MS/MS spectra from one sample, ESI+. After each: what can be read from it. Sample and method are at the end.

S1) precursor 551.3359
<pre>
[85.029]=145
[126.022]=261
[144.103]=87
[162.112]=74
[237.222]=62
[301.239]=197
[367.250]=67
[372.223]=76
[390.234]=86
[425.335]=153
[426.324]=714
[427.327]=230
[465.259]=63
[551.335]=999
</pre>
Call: Ion C26H51N2O8S+, likely [M+H]+ of C26H50N2O8S; structure open. Class: Fatty Acyls. RT 297 s.
Possible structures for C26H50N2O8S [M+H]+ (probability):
0.20 C[N+](C)(C)CC(CC(=O)[O-])OC(=O)CCCCCCCCCCCCCCCC(=O)NCCS(=O)(=O)O (in silico)
0.80 other
Peaks:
m/z 551.335 C26H51N2O8S+ (precursor)
m/z 426.324 C24H44NO5+
m/z 390.234 C19H36NO5S+
m/z 372.223 C19H34NO4S+
m/z 367.250 C21H35O5+
m/z 301.239 C17H33O4+
m/z 237.222 C16H29O+
m/z 162.112 C7H16NO3+
m/z 144.103 C7H14NO2+
m/z 126.022 C2H8NO3S+
m/z 85.029 C4H5O2+

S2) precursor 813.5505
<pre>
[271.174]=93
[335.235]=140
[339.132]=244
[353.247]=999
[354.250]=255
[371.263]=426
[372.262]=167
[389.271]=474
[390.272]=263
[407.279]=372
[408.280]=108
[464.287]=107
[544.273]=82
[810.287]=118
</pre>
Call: The ion is C48H77O10+. Class: Steroids and steroid derivatives. RT 302 s.
Peaks:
m/z 407.279 C24H39O5+
m/z 389.271 C24H37O4+
m/z 353.247 C24H33O2+
m/z 339.132 C13H23O10+

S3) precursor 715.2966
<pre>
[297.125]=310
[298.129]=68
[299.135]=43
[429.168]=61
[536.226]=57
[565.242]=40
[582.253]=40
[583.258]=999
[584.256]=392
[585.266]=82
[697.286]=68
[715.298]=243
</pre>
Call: Ion C38H43N4O10+, likely [M+H]+ of C38H42N4O10; structure open. Class: Tetrapyrroles and derivatives. RT 305 s.
Peaks:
m/z 715.298 C38H43N4O10+ (precursor)
m/z 697.286 C38H41N4O9+ (loss of H2O)
m/z 584.256 C37H34N3O4+
m/z 583.258 C33H35N4O6+
m/z 582.253 C35H36NO7+
m/z 565.242 C32H37O9+
m/z 429.168 C22H25N2O7+
m/z 297.125 C17H17N2O3+

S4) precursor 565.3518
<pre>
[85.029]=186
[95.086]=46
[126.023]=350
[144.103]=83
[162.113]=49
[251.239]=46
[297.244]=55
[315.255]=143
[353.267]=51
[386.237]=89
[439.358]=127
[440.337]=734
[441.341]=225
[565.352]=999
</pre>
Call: Ion C27H53N2O8S+, likely [M+H]+ of C27H52N2O8S; structure open. Class: Fatty Acyls. RT 311 s.
Possible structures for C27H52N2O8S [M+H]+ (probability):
0.22 C[N+](C)(C)CC(CC(=O)[O-])OC(=O)CCCCCCCCCCCCCCCCC(=O)NCCS(=O)(=O)O (in silico)
0.78 other
Peaks:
m/z 565.352 C27H53N2O8S+ (precursor)
m/z 440.337 C25H46NO5+
m/z 386.237 C20H36NO4S+
m/z 353.267 C16H37N2O6+
m/z 315.255 C18H35O4+
m/z 297.244 C18H33O3+
m/z 251.239 C17H31O+
m/z 162.113 C7H16NO3+
m/z 144.103 C7H14NO2+
m/z 126.023 C2H8NO3S+
m/z 95.086 C7H11+
m/z 85.029 C4H5O2+

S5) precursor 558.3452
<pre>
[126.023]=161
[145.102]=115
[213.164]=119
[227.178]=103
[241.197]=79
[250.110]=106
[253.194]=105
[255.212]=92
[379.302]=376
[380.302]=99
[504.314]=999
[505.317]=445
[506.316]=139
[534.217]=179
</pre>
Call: Ion C29H52NO7S+, likely [M+H]+ of C29H51NO7S; structure open. Class: Steroids and steroid derivatives. RT 313 s.
Possible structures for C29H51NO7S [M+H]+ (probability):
0.44 CC(CCCC(C)C1CCC2C3C(O)CC4CC(O)CCC4(C)C3CC(O)C12C)C(=O)NCCS(=O)(=O)O
0.56 other
Peaks:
m/z 504.314 C29H46NO4S+ (loss of 3 H2O)
m/z 379.302 C27H39O+
m/z 255.212 C19H27+
m/z 250.110 C13H16NO4+
m/z 241.197 C18H25+
m/z 213.164 C16H21+
m/z 145.102 C11H13+
m/z 126.023 C2H8NO3S+

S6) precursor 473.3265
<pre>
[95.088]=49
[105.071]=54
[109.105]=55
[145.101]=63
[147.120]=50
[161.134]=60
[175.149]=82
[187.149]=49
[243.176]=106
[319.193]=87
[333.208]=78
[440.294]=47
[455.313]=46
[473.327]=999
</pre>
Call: The ion is C29H45O5+. RT 331 s.
Peaks:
m/z 473.327 C29H45O5+ (precursor)
m/z 440.294 C28H40O4+•
m/z 333.208 C20H29O4+
m/z 319.193 C19H27O4+
m/z 243.176 C17H23O+
m/z 187.149 C14H19+
m/z 175.149 C13H19+
m/z 145.101 C11H13+
m/z 105.071 C8H9+

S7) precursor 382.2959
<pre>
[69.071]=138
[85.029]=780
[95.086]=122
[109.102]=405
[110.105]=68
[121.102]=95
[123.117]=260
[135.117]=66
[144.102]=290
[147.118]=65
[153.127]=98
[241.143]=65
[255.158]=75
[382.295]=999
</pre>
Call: Level 3: CAR 15:2 | C22H39NO4 | [M+H]+. RT 339 s.
Peaks:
m/z 382.295 C22H40NO4+ (precursor)
m/z 241.143 C13H21O4+
m/z 153.127 C10H17O+
m/z 147.118 C11H15+
m/z 144.102 C7H14NO2+
m/z 135.117 C10H15+
m/z 123.117 C9H15+
m/z 121.102 C9H13+
m/z 109.102 C8H13+
m/z 95.086 C7H11+
m/z 85.029 C4H5O2+
m/z 69.071 C5H9+

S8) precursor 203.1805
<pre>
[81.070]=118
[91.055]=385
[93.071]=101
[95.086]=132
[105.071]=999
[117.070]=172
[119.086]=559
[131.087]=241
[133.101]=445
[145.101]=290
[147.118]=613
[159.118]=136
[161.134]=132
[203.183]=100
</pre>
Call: The ion is C15H23+. RT 342 s.
Peaks:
m/z 159.118 C12H15+ (loss of C3H8)
m/z 147.118 C11H15+ (loss of C4H8)
m/z 145.101 C11H13+ (loss of C4H10)
m/z 133.101 C10H13+ (loss of C5H10)
m/z 131.087 C10H11+ (loss of C5H12)
m/z 119.086 C9H11+ (loss of C6H12)
m/z 117.070 C9H9+ (loss of C6H14)
m/z 105.071 C8H9+ (loss of C7H14)
m/z 95.086 C7H11+
m/z 93.071 C7H9+
m/z 91.055 C7H7+
m/z 81.070 C6H9+

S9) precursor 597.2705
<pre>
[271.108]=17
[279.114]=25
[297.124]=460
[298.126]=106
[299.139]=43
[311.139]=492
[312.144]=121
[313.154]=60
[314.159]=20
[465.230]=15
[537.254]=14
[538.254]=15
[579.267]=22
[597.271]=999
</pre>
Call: Ion C34H37N4O6+, likely [M+H]+ of C34H36N4O6; structure open. Class: Tetrapyrroles and derivatives. RT 354 s.
Possible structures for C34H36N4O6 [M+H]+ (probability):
0.05 C=CC1=C(C)C(C=c2[nH]c(=Cc3[nH]c(C=C4NC(=O)C(C)=C4C=C)c(C)c3CCC(=O)O)c(CCC(=O)OC)c2C)=NC1=O (in silico)
0.05 C=CC1=C(C)C(C=c2[nH]c(=Cc3[nH]c(C=C4NC(=O)C(C)=C4C=C)c(C)c3CCC(=O)OC)c(CCC(=O)O)c2C)=NC1=O (in silico)
0.90 other
Peaks:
m/z 597.271 C34H37N4O6+ (precursor)
m/z 313.154 C15H23NO6+•
m/z 311.139 C18H19N2O3+
m/z 299.139 C17H19N2O3+
m/z 297.124 C17H17N2O3+
m/z 279.114 C17H15N2O2+

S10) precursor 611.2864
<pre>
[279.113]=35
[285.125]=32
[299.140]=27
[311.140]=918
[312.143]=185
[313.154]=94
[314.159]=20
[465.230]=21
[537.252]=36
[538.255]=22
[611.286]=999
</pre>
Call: Ion C35H39N4O6+, likely [M+H]+ of C35H38N4O6; structure open. Class: Tetrapyrroles and derivatives. RT 399 s.
Possible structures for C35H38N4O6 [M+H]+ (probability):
0.30 C=CC1=C(C)C(C=c2[nH]c(=Cc3[nH]c(C=C4NC(=O)C(C)=C4C=C)c(C)c3CCC(=O)OC)c(CCC(=O)OC)c2C)=NC1=O
0.04 C=CC1=C(C)C(C=C2NC(=O)C(CCC(=O)OC)=C2C)=NC1=Cc1[nH]c(C=C2NC(=O)C(CCC(=O)OC)=C2C)c(C=C)c1C
0.03 C=CC1=C(C)C(=O)NC1=Cc1[nH]c(C=c2[nH]c(=CC3=NC(=O)C(C)=C3C=C)c(C)c2CCC(=O)OC)c(CCC(=O)OC)c1C
0.63 other
Peaks:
m/z 611.286 C35H39N4O6+ (precursor)
m/z 313.154 C15H23NO6+•
m/z 311.140 C18H19N2O3+

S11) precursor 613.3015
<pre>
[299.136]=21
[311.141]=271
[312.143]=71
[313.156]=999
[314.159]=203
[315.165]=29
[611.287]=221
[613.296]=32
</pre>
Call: Ion C35H41N4O6+, likely [M+H]+ of C35H40N4O6; structure open. Class: Tetrapyrroles and derivatives. RT 404 s.
Possible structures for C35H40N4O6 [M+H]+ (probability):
0.35 C=CC1=C(C)C(=Cc2[nH]c(Cc3[nH]c(C=C4NC(=O)C(C)=C4C=C)c(C)c3CCC(=O)OC)c(CCC(=O)OC)c2C)NC1=O
0.16 C=CC1=C(C)C(=O)NC1=Cc1[nH]c(Cc2[nH]c(C=C3NC(=O)C(C)=C3C=C)c(C)c2CCC(=O)OC)c(CCC(=O)OC)c1C
0.08 C=CC1=C(C)C(=Cc2[nH]c(Cc3[nH]c(C=C4NC(=O)C(C=C)=C4C)c(C)c3CCC(=O)OC)c(CCC(=O)OC)c2C)NC1=O
0.07 C=CC1=C(C)C(=O)NC1=Cc1[nH]c(Cc2[nH]c(C=C3NC(=O)C(C)=C3C=C)c(C)c2CC(C)C(=O)O)c(CC(C)C(=O)O)c1C
0.05 C=CC1=C(C)C(=Cc2[nH]c(Cc3[nH]c(C=C4NC(=O)C(C=C)=C4C)c(C)c3C(C)CC(=O)O)c(C(C)CC(=O)O)c2C)NC1=O
0.29 other
Peaks:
m/z 313.156 C18H21N2O3+
m/z 311.141 C18H19N2O3+

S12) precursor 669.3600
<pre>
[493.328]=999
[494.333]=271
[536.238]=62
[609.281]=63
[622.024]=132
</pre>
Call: Not annotated. RT 409 s.

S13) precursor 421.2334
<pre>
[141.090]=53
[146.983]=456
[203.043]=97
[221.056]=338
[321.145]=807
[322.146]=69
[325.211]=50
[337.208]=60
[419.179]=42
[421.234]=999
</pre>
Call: Ion C18H39NaO7P+, likely [M+Na]+ of C18H39O7P; structure open. Class: Organic phosphoric acids and derivatives. RT 414 s.
Possible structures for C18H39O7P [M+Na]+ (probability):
0.17 Tri(butoxyethyl)phosphate, CCCCOCCOP(=O)(OCCOCCCC)OCCOCCCC
0.83 other
Peaks:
m/z 421.234 C18H39NaO7P+ (precursor)
m/z 321.145 C12H27NaO6P+
m/z 221.056 C6H15NaO5P+
m/z 146.983 C2H5NaO4P+
m/z 141.090 C6H14NaO2+

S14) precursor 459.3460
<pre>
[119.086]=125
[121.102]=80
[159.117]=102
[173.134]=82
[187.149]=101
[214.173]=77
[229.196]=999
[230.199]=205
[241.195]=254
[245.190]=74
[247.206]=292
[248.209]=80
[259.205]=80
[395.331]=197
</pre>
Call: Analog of Trametenolic acid (CC(C)=CCCC(C(=O)O)C1CCC2(C)C3=C(CCC12C)C1(C)CCC(O)C(C)(C)C1CC3); mass difference +1.9793, +O -CH2. That gives C29H46O4 ([M+H]+). The scaffold is a hypothesis. RT 429 s.
Peaks:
m/z 395.331 C28H43O+ (loss of CH2O2 + H2O)
m/z 259.205 C18H27O+
m/z 247.206 C17H27O+
m/z 245.190 C17H25O+
m/z 241.195 C18H25+
m/z 229.196 C17H25+
m/z 187.149 C14H19+
m/z 173.134 C13H17+
m/z 159.117 C12H15+
m/z 121.102 C9H13+
m/z 119.086 C9H11+

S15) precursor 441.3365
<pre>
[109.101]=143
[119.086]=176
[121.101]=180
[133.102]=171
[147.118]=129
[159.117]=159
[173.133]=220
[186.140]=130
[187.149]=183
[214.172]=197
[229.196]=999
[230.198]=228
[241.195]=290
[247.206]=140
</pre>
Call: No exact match. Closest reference: Eburicoic acid, C=C(CCC(C(=O)O)C1CCC2(C)C3=C(CCC12C)C1(C)CCC(O)C(C)(C)C1CC3)C(C)C ([M+H]+ 471.3833), shifted by -30.0470 (-C2H6). Formula C29H44O3, [M+H]+. The formula is firmer than the structure. RT 430 s.
Peaks:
m/z 247.206 C17H27O+
m/z 241.195 C18H25+
m/z 229.196 C17H25+
m/z 214.172 C16H22+•
m/z 187.149 C14H19+
m/z 186.140 C14H18+•
m/z 173.133 C13H17+
m/z 159.117 C12H15+
m/z 147.118 C11H15+
m/z 133.102 C10H13+
m/z 121.101 C9H13+
m/z 119.086 C9H11+
m/z 109.101 C8H13+

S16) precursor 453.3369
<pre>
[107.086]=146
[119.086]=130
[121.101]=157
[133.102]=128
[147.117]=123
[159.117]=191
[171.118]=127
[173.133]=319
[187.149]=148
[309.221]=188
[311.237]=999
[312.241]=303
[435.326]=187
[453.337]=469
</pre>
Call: The ion is C30H45O3+. Class: Prenol lipids. RT 437 s.
Peaks:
m/z 453.337 C30H45O3+ (precursor)
m/z 435.326 C30H43O2+ (loss of H2O)
m/z 311.237 C22H31O+
m/z 309.221 C22H29O+
m/z 187.149 C14H19+
m/z 173.133 C13H17+
m/z 171.118 C13H15+
m/z 159.117 C12H15+
m/z 147.117 C11H15+
m/z 133.102 C10H13+
m/z 121.101 C9H13+
m/z 119.086 C9H11+
m/z 107.086 C8H11+

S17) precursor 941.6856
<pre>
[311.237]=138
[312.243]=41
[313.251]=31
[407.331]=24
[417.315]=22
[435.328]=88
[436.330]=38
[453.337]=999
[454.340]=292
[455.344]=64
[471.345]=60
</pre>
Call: The ion is C60H93O8+. RT 439 s.
Peaks:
m/z 453.337 C30H45O3+
m/z 435.328 C30H43O2+
m/z 311.237 C22H31O+

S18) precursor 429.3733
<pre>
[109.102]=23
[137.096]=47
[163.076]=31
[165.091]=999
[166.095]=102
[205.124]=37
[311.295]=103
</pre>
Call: The ion is C29H49O2+. Class: Prenol lipids. RT 448 s.
Peaks:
m/z 311.295 C20H39O2+
m/z 165.091 C10H13O2+
m/z 137.096 C9H13O+

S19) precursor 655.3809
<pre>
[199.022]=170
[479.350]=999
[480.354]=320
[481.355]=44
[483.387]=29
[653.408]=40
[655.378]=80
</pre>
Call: Ion C36H56NaO9+, likely [M+Na]+ of C36H56O9; structure open. RT 451 s.
Peaks:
m/z 655.378 C36H56NaO9+ (precursor)
m/z 479.350 C30H48NaO3+
m/z 199.022 C6H8NaO6+

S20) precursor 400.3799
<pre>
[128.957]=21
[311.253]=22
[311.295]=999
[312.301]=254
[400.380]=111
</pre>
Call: The ion is C24H50NO3+. RT 457 s.
Peaks:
m/z 400.380 C24H50NO3+ (precursor)
m/z 311.295 C20H39O2+ (loss of C4H11NO)

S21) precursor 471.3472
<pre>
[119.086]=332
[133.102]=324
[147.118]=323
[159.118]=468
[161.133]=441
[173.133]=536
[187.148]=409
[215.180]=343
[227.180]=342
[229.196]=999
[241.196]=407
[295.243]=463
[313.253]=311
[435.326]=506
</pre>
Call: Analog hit: Trametenolic acid | CC(C)=CCCC(C(=O)O)C1CCC2(C)C3=C(CCC12C)C1(C)CCC(O)C(C)(C)C1CC3 | [M+H]+ | delta +13.9793 | +O -H2. Ion C30H47O4+, neutral C30H46O4. Most simply CH2 oxidized to a carbonyl, position undetermined. Treat the relationship as a lead only. RT 476 s.
Peaks:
m/z 435.326 C30H43O2+ (loss of 2 H2O)
m/z 313.253 C22H33O+
m/z 295.243 C22H31+
m/z 241.196 C18H25+
m/z 229.196 C17H25+
m/z 227.180 C17H23+
m/z 215.180 C16H23+
m/z 187.148 C14H19+
m/z 173.133 C13H17+
m/z 161.133 C12H17+
m/z 159.118 C12H15+
m/z 147.118 C11H15+
m/z 133.102 C10H13+
m/z 119.086 C9H11+

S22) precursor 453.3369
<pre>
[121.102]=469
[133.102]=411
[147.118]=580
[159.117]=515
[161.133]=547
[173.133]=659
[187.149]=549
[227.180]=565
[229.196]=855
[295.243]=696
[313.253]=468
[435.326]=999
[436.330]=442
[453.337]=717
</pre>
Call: The ion is C30H45O3+. RT 477 s.
Peaks:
m/z 453.337 C30H45O3+ (precursor)
m/z 435.326 C30H43O2+ (loss of H2O)
m/z 313.253 C22H33O+
m/z 295.243 C22H31+
m/z 229.196 C17H25+
m/z 227.180 C17H23+
m/z 187.149 C14H19+
m/z 173.133 C13H17+
m/z 161.133 C12H17+
m/z 159.117 C12H15+
m/z 147.118 C11H15+
m/z 133.102 C10H13+
m/z 121.102 C9H13+

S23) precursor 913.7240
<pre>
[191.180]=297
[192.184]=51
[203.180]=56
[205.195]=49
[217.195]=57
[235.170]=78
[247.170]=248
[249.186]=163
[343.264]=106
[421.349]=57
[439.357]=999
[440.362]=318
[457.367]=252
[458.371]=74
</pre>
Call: The ion is C60H97O6+. RT 529 s.
Peaks:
m/z 457.367 C30H49O3+
m/z 439.357 C30H47O2+
m/z 421.349 C30H45O+
m/z 343.264 C23H35O2+
m/z 249.186 C16H25O2+
m/z 247.170 C16H23O2+
m/z 235.170 C15H23O2+
m/z 217.195 C16H25+
m/z 203.180 C15H23+
m/z 191.180 C14H23+

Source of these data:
Species: Acinonyx jubatus
MS platform: maXis
Method: C18 UHPLC, maXis Q-TOF, positive mode
Extract: 50% methanol
Treatment: diet transition phase 2
Material: feces
Project: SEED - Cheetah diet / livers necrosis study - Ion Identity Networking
Keywords: cheetah, liver, diet, food, fecal
